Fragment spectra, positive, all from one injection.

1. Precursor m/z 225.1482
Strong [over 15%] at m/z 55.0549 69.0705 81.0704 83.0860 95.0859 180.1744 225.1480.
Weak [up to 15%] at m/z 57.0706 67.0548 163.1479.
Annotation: Composition C13H21O3+; not identified further. Retention 166 s.
Annotated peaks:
55.0549 = C4H7+
57.0706 = C4H9+
67.0548 = C5H7+
69.0705 = C5H9+
81.0704 = C6H9+
83.0860 = C6H11+
95.0859 = C7H11+
163.1479 = C12H19+
225.1480 = C13H21O3+ precursor

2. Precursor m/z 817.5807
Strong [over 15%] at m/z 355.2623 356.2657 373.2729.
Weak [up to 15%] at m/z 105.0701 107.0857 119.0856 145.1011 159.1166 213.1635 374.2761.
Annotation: Composition C48H81O10+; not identified further. Likely class: Steroids and steroid derivatives. Retention 163 s.
Annotated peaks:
105.0701 = C8H9+
107.0857 = C8H11+
119.0856 = C9H11+
145.1011 = C11H13+
159.1166 = C12H15+
213.1635 = C16H21+
355.2623 = C24H35O2+
373.2729 = C24H37O3+
Chance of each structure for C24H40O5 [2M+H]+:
30% Muricholic acid, CC(CCC(=O)O)C1CCC2C3C(O)C(O)C4CC(O)CCC4(C)C3CCC12C
3% 3a,4b,7a-trihydroxy-5b-cholanoic acid, CC(CCC(=O)O)C1CCC2C3C(O)CC4C(O)C(O)CCC4(C)C3CCC12C
67% something else

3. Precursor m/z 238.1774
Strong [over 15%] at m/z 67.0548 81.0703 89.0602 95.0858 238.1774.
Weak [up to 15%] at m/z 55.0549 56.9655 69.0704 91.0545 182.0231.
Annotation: Composition C12H25NNaO2+; not identified further. This ion alone may not settle the call. Retention 154 s.
Annotated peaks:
55.0549 = C4H7+
67.0548 = C5H7+
69.0704 = C5H9+
81.0703 = C6H9+
91.0545 = C7H7+
95.0858 = C7H11+
238.1774 = C12H25NNaO2+ precursor

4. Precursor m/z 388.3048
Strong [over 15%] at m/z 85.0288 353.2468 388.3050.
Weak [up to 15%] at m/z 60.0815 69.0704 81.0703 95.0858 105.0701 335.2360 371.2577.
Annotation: Level 3: CAR 14:0;O | C21H41NO5 | [M+H]+. Retention 165 s.
Annotated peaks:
60.0815 = C3H10N+
69.0704 = C5H9+
81.0703 = C6H9+
85.0288 = C4H5O2+
95.0858 = C7H11+
105.0701 = C8H9+
388.3050 = C21H42NO5+ precursor

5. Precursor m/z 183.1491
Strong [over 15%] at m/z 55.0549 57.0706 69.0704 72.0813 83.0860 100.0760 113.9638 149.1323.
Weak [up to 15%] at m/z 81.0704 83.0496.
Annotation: Composition C10H19N2O+; not identified further. Retention 154 s.
Annotated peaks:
55.0549 = C4H7+
57.0706 = C4H9+
69.0704 = C5H9+
72.0813 = C4H10N+
81.0704 = C6H9+
83.0496 = C5H7O+
83.0860 = C6H11+
100.0760 = C5H10NO+

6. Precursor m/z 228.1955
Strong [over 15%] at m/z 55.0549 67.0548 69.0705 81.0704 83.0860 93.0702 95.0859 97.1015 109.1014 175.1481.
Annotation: Composition C13H26NO2+; not identified further. Retention 163 s.
Annotated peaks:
55.0549 = C4H7+
67.0548 = C5H7+
69.0705 = C5H9+
81.0704 = C6H9+
83.0860 = C6H11+
93.0702 = C7H9+
95.0859 = C7H11+
97.1015 = C7H13+
109.1014 = C8H13+
175.1481 = C13H19+

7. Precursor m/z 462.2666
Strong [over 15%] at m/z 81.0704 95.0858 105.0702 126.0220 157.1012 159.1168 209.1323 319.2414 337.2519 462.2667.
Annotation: Level 3: related to the [M+H-2H2O]+ ion of Taurocholic acid, CC(CCC(=O)NCCS(=O)(=O)O)C1CCC2C3C(O)CC4CC(O)CCC4(C)C3CC(O)C12C, with -H2O (-18.0106 Da). That gives C26H40NO4S+. The formula is firmer than the structure. Retention 155 s.
Annotated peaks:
81.0704 = C6H9+
95.0858 = C7H11+
105.0702 = C8H9+
126.0220 = C2H8NO3S+
157.1012 = C12H13+
159.1168 = C12H15+
209.1323 = C16H17+
319.2414 = C24H31+
337.2519 = C24H33O+
462.2667 = C26H40NO4S+ precursor

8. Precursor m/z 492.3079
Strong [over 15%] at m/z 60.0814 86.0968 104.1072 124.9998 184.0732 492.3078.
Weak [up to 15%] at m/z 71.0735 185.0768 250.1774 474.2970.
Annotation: Fragments are those of a lysophosphatidylcholine. Mass fits LPC 16:2, C24H46NO7P, as [M+H]+. The chain is known only by its carbons and double bonds. Retention 167 s.
Annotated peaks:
60.0814 = C3H10N+
86.0968 = C5H12N+
104.1072 = C5H14NO+
124.9998 = C2H6O4P+
184.0732 = C5H15NO4P+
474.2970 = C24H45NO6P+
492.3078 = C24H47NO7P+ precursor

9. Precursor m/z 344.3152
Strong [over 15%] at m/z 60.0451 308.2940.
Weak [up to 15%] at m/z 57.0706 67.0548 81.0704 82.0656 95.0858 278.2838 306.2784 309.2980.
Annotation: Ion C20H42NO3+, likely [M+H]+ of C20H41NO3; structure open. Retention 168 s.
Annotated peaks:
57.0706 = C4H9+
60.0451 = C2H6NO+
67.0548 = C5H7+
278.2838 = C19H36N+
308.2940 = C20H38NO+

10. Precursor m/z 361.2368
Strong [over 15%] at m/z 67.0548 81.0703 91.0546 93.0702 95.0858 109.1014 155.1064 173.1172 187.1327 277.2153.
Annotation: Composition C22H33O4+; not identified further. Retention 166 s.
Annotated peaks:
67.0548 = C5H7+
81.0703 = C6H9+
91.0546 = C7H7+
93.0702 = C7H9+
95.0858 = C7H11+
109.1014 = C8H13+
155.1064 = C9H15O2+
173.1172 = C9H17O3+
187.1327 = C10H19O3+

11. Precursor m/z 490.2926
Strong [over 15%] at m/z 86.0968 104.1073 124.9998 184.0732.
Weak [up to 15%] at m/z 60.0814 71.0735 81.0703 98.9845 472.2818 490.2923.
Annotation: [M+H]+ of LPC 16:3, C24H44NO7P (rule-based lipid annotation). Retention 167 s.
Annotated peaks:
60.0814 = C3H10N+
86.0968 = C5H12N+
104.1073 = C5H14NO+
124.9998 = C2H6O4P+
184.0732 = C5H15NO4P+
490.2923 = C24H45NO7P+ precursor

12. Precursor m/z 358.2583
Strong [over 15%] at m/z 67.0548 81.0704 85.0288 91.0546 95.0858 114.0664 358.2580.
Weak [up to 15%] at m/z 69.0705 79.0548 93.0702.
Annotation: [M+H]+ of CAR 12:1;O, C19H35NO5 (rule-based lipid annotation). Retention 156 s.
Annotated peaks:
67.0548 = C5H7+
69.0705 = C5H9+
79.0548 = C6H7+
81.0704 = C6H9+
85.0288 = C4H5O2+
91.0546 = C7H7+
93.0702 = C7H9+
95.0858 = C7H11+
358.2580 = C19H36NO5+ precursor

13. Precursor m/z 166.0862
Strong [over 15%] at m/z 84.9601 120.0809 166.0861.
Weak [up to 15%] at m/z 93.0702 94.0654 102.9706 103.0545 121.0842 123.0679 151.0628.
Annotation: Ion C9H12NO2+, likely [M+H]+ of C9H11NO2; structure open. Retention 159 s.
Annotated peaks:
93.0702 = C7H9+
103.0545 = C8H7+
120.0809 = C8H10N+
166.0861 = C9H12NO2+ precursor
Chance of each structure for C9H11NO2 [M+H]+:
48% Phenylalanine, NC(Cc1ccccc1)C(=O)O
52% something else

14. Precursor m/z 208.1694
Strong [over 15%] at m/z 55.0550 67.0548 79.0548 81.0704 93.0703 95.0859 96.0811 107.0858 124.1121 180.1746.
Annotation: Composition C13H22NO+; not identified further. Retention 157 s.
Annotated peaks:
55.0550 = C4H7+
67.0548 = C5H7+
79.0548 = C6H7+
81.0704 = C6H9+
93.0703 = C7H9+
95.0859 = C7H11+
96.0811 = C6H10N+
107.0858 = C8H11+
124.1121 = C8H14N+
180.1746 = C12H22N+

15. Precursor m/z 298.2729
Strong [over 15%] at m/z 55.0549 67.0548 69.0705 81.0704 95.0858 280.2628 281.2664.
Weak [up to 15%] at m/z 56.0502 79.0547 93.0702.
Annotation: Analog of SPB 17:1;O2; mass difference +12.0000, +C. Likely C18H35NO2, observed as [M+H]+. The scaffold is a hypothesis. Retention 166 s.
Annotated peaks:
55.0549 = C4H7+
56.0502 = C3H6N+
67.0548 = C5H7+
69.0705 = C5H9+
79.0547 = C6H7+
81.0704 = C6H9+
93.0702 = C7H9+
95.0858 = C7H11+
280.2628 = C18H34NO+

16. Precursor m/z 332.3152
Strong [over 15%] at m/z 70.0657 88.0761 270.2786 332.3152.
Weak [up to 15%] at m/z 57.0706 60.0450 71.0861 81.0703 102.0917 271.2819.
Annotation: Ion formula probably C19H42NO3+. Retention 165 s.
Annotated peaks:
57.0706 = C4H9+
71.0861 = C5H11+
81.0703 = C6H9+
270.2786 = C17H36NO+
332.3152 = C19H42NO3+ precursor

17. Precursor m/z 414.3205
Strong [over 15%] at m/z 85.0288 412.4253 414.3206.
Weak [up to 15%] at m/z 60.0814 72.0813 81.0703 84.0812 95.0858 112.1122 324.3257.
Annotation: acylcarnitine; CAR 16:1;O; C23H43NO5; [M+H]+. Retention 167 s.
Annotated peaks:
60.0814 = C3H10N+
72.0813 = C4H10N+
81.0703 = C6H9+
84.0812 = C5H10N+
85.0288 = C4H5O2+
95.0858 = C7H11+
112.1122 = C7H14N+
324.3257 = C21H42NO+
414.3206 = C23H44NO5+ precursor

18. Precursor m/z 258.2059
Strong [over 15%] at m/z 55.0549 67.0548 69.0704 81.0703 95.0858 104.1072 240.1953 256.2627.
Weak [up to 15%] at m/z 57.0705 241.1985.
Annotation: Ion C14H28NO3+, likely [M+H]+ of C14H27NO3; structure open. Retention 161 s.
Annotated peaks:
55.0549 = C4H7+
57.0705 = C4H9+
67.0548 = C5H7+
69.0704 = C5H9+
81.0703 = C6H9+
95.0858 = C7H11+
104.1072 = C5H14NO+
240.1953 = C14H26NO2+
Chance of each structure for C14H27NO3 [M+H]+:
14% 14-amino-14-oxotetradecanoic acid, NC(=O)CCCCCCCCCCCCC(=O)O (in silico)
4% NCC(=O)CCCCCCCCCCCC(=O)O (in silico)
82% something else

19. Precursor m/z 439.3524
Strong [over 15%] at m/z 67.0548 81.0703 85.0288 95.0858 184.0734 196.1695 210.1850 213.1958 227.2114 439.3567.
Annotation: Composition C25H47N2O4+; not identified further. Retention 164 s.
Annotated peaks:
67.0548 = C5H7+
81.0703 = C6H9+
85.0288 = C4H5O2+
95.0858 = C7H11+
184.0734 = C9H12O4+•
196.1695 = C12H22NO+
210.1850 = C13H24NO+
213.1958 = C12H25N2O+
227.2114 = C13H27N2O+
439.3567 = C25H47N2O4+ precursor

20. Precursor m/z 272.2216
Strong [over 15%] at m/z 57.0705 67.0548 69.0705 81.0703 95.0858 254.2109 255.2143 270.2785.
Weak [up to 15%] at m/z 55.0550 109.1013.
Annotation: Composition C15H30NO3+; not identified further. Retention 164 s.
Annotated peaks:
55.0550 = C4H7+
57.0705 = C4H9+
67.0548 = C5H7+
69.0705 = C5H9+
81.0703 = C6H9+
95.0858 = C7H11+
109.1013 = C8H13+
254.2109 = C15H28NO2+
Chance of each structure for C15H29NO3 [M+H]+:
11% 15-amino-15-oxopentadecanoic acid, NC(=O)CCCCCCCCCCCCCC(=O)O (in silico)
6% N-Dodecanoyl-N-methylglycine, CCCCCCCCCCCC(=O)N(C)CC(=O)O
83% something else

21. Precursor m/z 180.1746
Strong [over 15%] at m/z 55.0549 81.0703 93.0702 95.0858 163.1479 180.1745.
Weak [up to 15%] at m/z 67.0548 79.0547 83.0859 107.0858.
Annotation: Composition C12H22N+; not identified further. Retention 157 s.
Annotated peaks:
55.0549 = C4H7+
67.0548 = C5H7+
79.0547 = C6H7+
81.0703 = C6H9+
83.0859 = C6H11+
93.0702 = C7H9+
95.0858 = C7H11+
107.0858 = C8H11+
163.1479 = C12H19+
180.1745 = C12H22N+ precursor

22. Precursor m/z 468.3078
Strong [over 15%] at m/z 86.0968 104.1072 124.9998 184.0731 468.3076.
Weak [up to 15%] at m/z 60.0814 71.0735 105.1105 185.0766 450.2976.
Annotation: Fragments are those of a lysophosphatidylcholine. Mass fits LPC 14:0, C22H46NO7P, as [M+H]+. Retention 169 s.
Annotated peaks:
60.0814 = C3H10N+
86.0968 = C5H12N+
104.1072 = C5H14NO+
124.9998 = C2H6O4P+
184.0731 = C5H15NO4P+
450.2976 = C22H45NO6P+
468.3076 = C22H47NO7P+ precursor

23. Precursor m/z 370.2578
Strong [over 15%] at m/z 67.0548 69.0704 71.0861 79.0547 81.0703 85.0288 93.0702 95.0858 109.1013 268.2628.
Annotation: Lipid: CAR 13:2;O (C20H35NO5, [M+H]+). Retention 169 s.
Annotated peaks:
67.0548 = C5H7+
69.0704 = C5H9+
71.0861 = C5H11+
79.0547 = C6H7+
81.0703 = C6H9+
85.0288 = C4H5O2+
93.0702 = C7H9+
95.0858 = C7H11+
109.1013 = C8H13+
268.2628 = C17H34NO+

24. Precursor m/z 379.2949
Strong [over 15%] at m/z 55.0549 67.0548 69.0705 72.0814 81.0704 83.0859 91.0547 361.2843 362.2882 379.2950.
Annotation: Ion C22H39N2O3+, likely [M+H]+ of C22H38N2O3; structure open. Retention 158 s.
Annotated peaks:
55.0549 = C4H7+
67.0548 = C5H7+
69.0705 = C5H9+
72.0814 = C4H10N+
81.0704 = C6H9+
83.0859 = C6H11+
91.0547 = C7H7+
361.2843 = C22H37N2O2+
379.2950 = C22H39N2O3+ precursor

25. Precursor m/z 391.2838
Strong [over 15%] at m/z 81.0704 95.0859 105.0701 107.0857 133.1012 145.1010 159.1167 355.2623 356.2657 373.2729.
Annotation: Ion C24H39O4+, likely [M+H]+ of C24H38O4; structure open. Likely class: Steroids and steroid derivatives. Retention 159 s.
Annotated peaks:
81.0704 = C6H9+
95.0859 = C7H11+
105.0701 = C8H9+
107.0857 = C8H11+
133.1012 = C10H13+
145.1010 = C11H13+
159.1167 = C12H15+
355.2623 = C24H35O2+
373.2729 = C24H37O3+
Chance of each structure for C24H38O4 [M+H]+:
9% CC(CCC(=O)O)C1CCC2C3CC(=O)C4CC(O)CCC4(C)C3CCC12C
5% 3beta,7beta-Dihydroxychol-5-en-24-oic Acid, CC(CCC(=O)O)C1CCC2C3C(O)C=C4CC(O)CCC4(C)C3CCC12C
86% something else

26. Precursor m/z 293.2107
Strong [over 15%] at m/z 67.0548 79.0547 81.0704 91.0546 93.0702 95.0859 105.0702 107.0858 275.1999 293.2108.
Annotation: Composition C18H29O3+; not identified further. Likely class: Fatty Acyls. Retention 155 s.
Annotated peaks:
67.0548 = C5H7+
79.0547 = C6H7+
81.0704 = C6H9+
91.0546 = C7H7+
93.0702 = C7H9+
95.0859 = C7H11+
105.0702 = C8H9+
107.0858 = C8H11+
275.1999 = C18H27O2+
293.2108 = C18H29O3+ precursor

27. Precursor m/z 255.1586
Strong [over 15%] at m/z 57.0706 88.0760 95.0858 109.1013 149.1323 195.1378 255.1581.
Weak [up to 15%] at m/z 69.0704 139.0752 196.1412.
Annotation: Composition C14H23O4+; not identified further. Retention 165 s.
Annotated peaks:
57.0706 = C4H9+
69.0704 = C5H9+
95.0858 = C7H11+
109.1013 = C8H13+
139.0752 = C8H11O2+
149.1323 = C11H17+
195.1378 = C12H19O2+
255.1581 = C14H23O4+ precursor

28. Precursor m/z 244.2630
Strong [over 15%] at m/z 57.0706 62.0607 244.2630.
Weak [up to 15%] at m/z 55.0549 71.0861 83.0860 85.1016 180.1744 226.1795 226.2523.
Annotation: Ion C15H34NO+, likely [M+H]+ of C15H33NO; structure open. Retention 165 s.
Annotated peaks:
55.0549 = C4H7+
57.0706 = C4H9+
62.0607 = C2H8NO+
71.0861 = C5H11+
83.0860 = C6H11+
85.1016 = C6H13+
244.2630 = C15H34NO+ precursor
Chance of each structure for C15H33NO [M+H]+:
15% 2-(tridecan-2-ylamino)ethanol, CCCCCCCCCCCC(C)NCCO
85% something else

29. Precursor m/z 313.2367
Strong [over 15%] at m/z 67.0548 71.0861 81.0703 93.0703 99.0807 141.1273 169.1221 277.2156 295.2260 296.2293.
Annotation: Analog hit: FA 18:2;O | [M+H]+ | delta +15.9949 | +O. Ion C18H33O4+, neutral C18H32O4. The link is tentative. Retention 162 s.
Annotated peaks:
67.0548 = C5H7+
71.0861 = C5H11+
81.0703 = C6H9+
93.0703 = C7H9+
99.0807 = C6H11O+
169.1221 = C10H17O2+
277.2156 = C18H29O2+
295.2260 = C18H31O3+

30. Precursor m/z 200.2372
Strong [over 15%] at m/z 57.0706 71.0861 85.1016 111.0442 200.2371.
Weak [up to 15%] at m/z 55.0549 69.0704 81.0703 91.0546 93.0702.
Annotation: Composition C13H30N+; not identified further. Retention 165 s.
Annotated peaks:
55.0549 = C4H7+
57.0706 = C4H9+
69.0704 = C5H9+
71.0861 = C5H11+
85.1016 = C6H13+
200.2371 = C13H30N+ precursor

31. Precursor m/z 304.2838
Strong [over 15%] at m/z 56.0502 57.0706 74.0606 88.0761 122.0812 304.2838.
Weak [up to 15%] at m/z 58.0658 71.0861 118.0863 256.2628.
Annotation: Composition C17H38NO3+; not identified further. Likely class: Organonitrogen compounds. Retention 164 s.
Annotated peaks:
56.0502 = C3H6N+
57.0706 = C4H9+
58.0658 = C3H8N+
71.0861 = C5H11+
74.0606 = C3H8NO+
88.0761 = C4H10NO+
118.0863 = C5H12NO2+
122.0812 = C4H12NO3+
256.2628 = C16H34NO+
304.2838 = C17H38NO3+ precursor

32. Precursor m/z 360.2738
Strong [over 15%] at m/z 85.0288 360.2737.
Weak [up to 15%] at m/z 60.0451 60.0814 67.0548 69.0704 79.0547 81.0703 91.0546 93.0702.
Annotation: [M+H]+ of CAR 12:0;O, C19H37NO5 (rule-based lipid annotation). Retention 159 s.
Annotated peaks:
60.0451 = C2H6NO+
60.0814 = C3H10N+
67.0548 = C5H7+
69.0704 = C5H9+
79.0547 = C6H7+
81.0703 = C6H9+
85.0288 = C4H5O2+
91.0546 = C7H7+
93.0702 = C7H9+
360.2737 = C19H38NO5+ precursor

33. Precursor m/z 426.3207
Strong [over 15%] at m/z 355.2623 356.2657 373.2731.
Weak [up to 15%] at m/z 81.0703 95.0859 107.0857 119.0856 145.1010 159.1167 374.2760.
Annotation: Neutral formula C24H40O5 ([M+NH4]+); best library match cholic acid, SMILES CC(CCC(=O)O)C1CCC2C3C(O)CC4CC(O)CCC4(C)C3CC(O)C12C. Retention 162 s.
Annotated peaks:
81.0703 = C6H9+
95.0859 = C7H11+
107.0857 = C8H11+
119.0856 = C9H11+
145.1010 = C11H13+
159.1167 = C12H15+
355.2623 = C24H35O2+
373.2731 = C24H37O3+

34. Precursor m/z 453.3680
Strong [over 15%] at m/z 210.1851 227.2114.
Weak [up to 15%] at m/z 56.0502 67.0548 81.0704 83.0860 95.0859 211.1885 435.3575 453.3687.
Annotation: Ion formula probably C26H49N2O4+. Retention 166 s.
Annotated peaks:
56.0502 = C3H6N+
67.0548 = C5H7+
81.0704 = C6H9+
83.0860 = C6H11+
95.0859 = C7H11+
210.1851 = C13H24NO+
227.2114 = C13H27N2O+
435.3575 = C26H47N2O3+
453.3687 = C26H49N2O4+ precursor

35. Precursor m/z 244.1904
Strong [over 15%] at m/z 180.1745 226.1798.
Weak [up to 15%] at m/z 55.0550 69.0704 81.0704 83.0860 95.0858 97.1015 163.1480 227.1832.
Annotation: Ion C13H26NO3+, likely [M+H]+ of C13H25NO3; structure open. Retention 156 s.
Annotated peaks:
55.0550 = C4H7+
69.0704 = C5H9+
81.0704 = C6H9+
83.0860 = C6H11+
95.0858 = C7H11+
97.1015 = C7H13+
163.1480 = C12H19+
180.1745 = C12H22N+
226.1798 = C13H24NO2+
Chance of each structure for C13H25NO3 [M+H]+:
21% 13-amino-13-oxotridecanoic acid, NC(=O)CCCCCCCCCCCC(=O)O (in silico)
79% something else

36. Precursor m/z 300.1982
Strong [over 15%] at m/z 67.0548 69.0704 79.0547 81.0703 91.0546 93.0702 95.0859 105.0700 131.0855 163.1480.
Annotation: Composition C16H30NO2S+; not identified further. Retention 160 s.
Annotated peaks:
67.0548 = C5H7+
69.0704 = C5H9+
79.0547 = C6H7+
81.0703 = C6H9+
91.0546 = C7H7+
93.0702 = C7H9+
95.0859 = C7H11+
105.0700 = C8H9+
131.0855 = C10H11+
163.1480 = C12H19+

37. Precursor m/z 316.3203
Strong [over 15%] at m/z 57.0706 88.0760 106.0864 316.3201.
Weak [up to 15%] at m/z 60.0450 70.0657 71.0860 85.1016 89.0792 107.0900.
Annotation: Composition C19H42NO2+; not identified further. Retention 168 s.
Annotated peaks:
57.0706 = C4H9+
71.0860 = C5H11+
85.1016 = C6H13+
316.3201 = C19H42NO2+ precursor

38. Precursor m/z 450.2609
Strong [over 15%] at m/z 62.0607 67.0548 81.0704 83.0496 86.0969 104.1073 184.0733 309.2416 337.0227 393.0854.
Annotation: Composition C21H41NO7P+; not identified further. Likely class: Glycerophospholipids. Retention 169 s.
Annotated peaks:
62.0607 = C2H8NO+
67.0548 = C5H7+
81.0704 = C6H9+
83.0496 = C5H7O+
86.0969 = C5H12N+
104.1073 = C5H14NO+
184.0733 = C5H15NO4P+
309.2416 = C19H33O3+

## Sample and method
Organism: Mus musculus
MS platform: Q Exactive Plus
Material: oesophagus
Time: 17 days after infection
Treatment: infected, vehicle (water)
Method: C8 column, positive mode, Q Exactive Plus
Strain: C3H/HeJ
Health: acute Chagas disease
Title: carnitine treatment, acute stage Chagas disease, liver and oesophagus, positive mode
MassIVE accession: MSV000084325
